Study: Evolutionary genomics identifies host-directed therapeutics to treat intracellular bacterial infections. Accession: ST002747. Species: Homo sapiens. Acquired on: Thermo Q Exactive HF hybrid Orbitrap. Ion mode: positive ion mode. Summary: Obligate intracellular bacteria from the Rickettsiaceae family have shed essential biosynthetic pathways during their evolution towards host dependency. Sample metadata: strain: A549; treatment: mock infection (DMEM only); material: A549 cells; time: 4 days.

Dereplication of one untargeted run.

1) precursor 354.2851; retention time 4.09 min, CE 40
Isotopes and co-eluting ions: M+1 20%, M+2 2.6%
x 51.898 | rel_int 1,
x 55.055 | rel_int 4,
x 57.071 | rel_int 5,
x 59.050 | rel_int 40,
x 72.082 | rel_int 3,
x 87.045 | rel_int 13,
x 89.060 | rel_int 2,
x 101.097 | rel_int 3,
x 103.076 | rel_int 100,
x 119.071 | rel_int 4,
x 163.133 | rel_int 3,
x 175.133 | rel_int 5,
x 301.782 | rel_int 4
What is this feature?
C17H40NO6+; most likely C17H36O6 as [M+NH4]+. No structure assigned. Likely class: Organooxygen compounds. Estimated probability 0.95.
Peaks:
- 57.071: C4H9+
- 59.050: C3H7O+
- 87.045: C4H7O2+
- 103.076: C5H11O2+
- 175.133: C9H19O3+ loss of C8H21NO3
Candidates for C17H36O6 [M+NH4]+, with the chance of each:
- 38% CCCCOCCOCCOCOCCOCCOCCCC
- 62% something else

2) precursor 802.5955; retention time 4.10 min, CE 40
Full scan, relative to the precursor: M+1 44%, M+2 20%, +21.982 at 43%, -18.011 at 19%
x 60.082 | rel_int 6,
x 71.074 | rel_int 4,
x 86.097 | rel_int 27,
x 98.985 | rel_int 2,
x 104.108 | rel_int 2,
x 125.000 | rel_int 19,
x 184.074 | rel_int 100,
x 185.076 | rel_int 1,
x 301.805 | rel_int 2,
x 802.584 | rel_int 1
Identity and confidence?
[M+H]+ of PC 36:2;O, C44H84NO9P. Estimated probability 0.93.
Peaks:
- 60.082: C3H10N+
- 86.097: C5H12N+
- 125.000: C2H6O4P+
- 184.074: C5H15NO4P+

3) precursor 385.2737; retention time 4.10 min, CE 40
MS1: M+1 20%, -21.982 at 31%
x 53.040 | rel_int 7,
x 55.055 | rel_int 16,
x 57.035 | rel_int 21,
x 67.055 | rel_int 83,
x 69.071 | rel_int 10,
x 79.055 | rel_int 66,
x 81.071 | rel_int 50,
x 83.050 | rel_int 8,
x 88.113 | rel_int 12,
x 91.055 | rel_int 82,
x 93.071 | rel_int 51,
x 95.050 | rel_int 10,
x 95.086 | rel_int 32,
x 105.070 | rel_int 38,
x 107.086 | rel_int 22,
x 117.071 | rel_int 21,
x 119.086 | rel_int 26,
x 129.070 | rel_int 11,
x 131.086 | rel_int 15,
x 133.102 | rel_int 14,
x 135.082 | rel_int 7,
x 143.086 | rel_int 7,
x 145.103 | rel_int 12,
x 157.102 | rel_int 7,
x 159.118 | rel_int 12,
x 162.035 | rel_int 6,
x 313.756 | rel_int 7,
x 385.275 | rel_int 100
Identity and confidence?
The ion is C25H37O3+. Possibly formed in the source. Estimated probability 0.99.
Peaks:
- 53.040: C4H5+
- 55.055: C4H7+
- 57.035: C3H5O+
- 67.055: C5H7+
- 69.071: C5H9+
- 79.055: C6H7+
- 81.071: C6H9+
- 83.050: C5H7O+
- 91.055: C7H7+
- 93.071: C7H9+
- 95.050: C6H7O+
- 95.086: C7H11+
- 105.070: C8H9+
- 107.086: C8H11+
- 117.071: C9H9+
- 119.086: C9H11+
- 129.070: C10H9+
- 131.086: C10H11+
- 133.102: C10H13+
- 135.082: C9H11O+
- 143.086: C11H11+
- 145.103: C11H13+
- 157.102: C12H13+
- 159.118: C12H15+
- 385.275: C25H37O3+ precursor

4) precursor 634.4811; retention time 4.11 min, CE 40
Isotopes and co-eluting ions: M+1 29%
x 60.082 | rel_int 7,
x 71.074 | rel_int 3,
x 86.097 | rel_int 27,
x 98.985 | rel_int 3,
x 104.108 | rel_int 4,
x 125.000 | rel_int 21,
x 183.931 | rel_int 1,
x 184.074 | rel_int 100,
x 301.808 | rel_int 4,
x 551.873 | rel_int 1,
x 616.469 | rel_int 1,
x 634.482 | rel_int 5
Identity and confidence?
C34H69NO7P+; most likely C34H68NO7P as [M+H]+. No structure assigned. Likely class: Glycerophospholipids. Estimated probability 0.96.
Peaks:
- 60.082: C3H10N+
- 86.097: C5H12N+
- 125.000: C2H6O4P+
- 184.074: C5H15NO4P+
- 634.482: C34H69NO7P+ precursor

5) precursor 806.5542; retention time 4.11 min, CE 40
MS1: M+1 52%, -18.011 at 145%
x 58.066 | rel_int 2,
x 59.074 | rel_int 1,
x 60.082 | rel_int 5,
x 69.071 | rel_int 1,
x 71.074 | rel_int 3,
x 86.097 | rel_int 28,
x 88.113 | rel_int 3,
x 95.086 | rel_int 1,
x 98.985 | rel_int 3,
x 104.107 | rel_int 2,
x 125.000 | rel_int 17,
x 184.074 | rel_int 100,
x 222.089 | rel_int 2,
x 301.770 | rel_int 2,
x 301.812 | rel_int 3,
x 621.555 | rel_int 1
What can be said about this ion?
The ion is C42H81NO11P+. Estimated probability 0.96.
Peaks:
- 60.082: C3H10N+
- 86.097: C5H12N+
- 125.000: C2H6O4P+
- 184.074: C5H15NO4P+

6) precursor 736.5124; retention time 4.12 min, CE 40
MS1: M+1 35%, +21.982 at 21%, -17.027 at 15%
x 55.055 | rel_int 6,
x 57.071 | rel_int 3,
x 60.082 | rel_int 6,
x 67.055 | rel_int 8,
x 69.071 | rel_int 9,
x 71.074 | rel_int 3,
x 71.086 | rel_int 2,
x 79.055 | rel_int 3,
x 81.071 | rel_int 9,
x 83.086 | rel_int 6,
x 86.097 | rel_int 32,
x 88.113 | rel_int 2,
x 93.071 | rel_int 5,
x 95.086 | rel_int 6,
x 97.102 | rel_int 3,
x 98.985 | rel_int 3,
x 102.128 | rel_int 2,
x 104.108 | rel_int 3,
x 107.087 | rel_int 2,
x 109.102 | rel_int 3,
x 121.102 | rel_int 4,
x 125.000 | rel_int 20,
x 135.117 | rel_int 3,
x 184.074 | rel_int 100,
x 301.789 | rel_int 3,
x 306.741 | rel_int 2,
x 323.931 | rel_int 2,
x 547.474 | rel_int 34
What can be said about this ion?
Precursor ion composition C38H75NO10P+; no structure assigned.
Peaks:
- 55.055: C4H7+
- 60.082: C3H10N+
- 67.055: C5H7+
- 69.071: C5H9+
- 81.071: C6H9+
- 83.086: C6H11+
- 86.097: C5H12N+
- 93.071: C7H9+
- 95.086: C7H11+
- 121.102: C9H13+
- 125.000: C2H6O4P+
- 184.074: C5H15NO4P+
- 547.474: C35H63O4+ loss of C3H12NO6P

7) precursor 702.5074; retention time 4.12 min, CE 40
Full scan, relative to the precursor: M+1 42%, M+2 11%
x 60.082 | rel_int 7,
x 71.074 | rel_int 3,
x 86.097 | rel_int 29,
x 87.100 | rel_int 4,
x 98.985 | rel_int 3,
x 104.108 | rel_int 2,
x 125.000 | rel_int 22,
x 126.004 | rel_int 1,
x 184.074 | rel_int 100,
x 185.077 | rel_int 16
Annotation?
Level 3: PC 30:2 | C38H72NO8P | [M+H]+.
Peaks:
- 60.082: C3H10N+
- 86.097: C5H12N+
- 125.000: C2H6O4P+
- 184.074: C5H15NO4P+

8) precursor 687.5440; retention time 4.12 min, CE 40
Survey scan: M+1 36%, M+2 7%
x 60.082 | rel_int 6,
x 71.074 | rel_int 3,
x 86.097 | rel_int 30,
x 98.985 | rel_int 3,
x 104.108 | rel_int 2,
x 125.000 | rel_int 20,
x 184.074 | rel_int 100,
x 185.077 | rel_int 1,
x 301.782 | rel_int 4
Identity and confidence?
sphingomyelin; SM 33:2;O2; C38H75N2O6P; [M+H]+.
Peaks:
- 60.082: C3H10N+
- 86.097: C5H12N+
- 125.000: C2H6O4P+
- 184.074: C5H15NO4P+
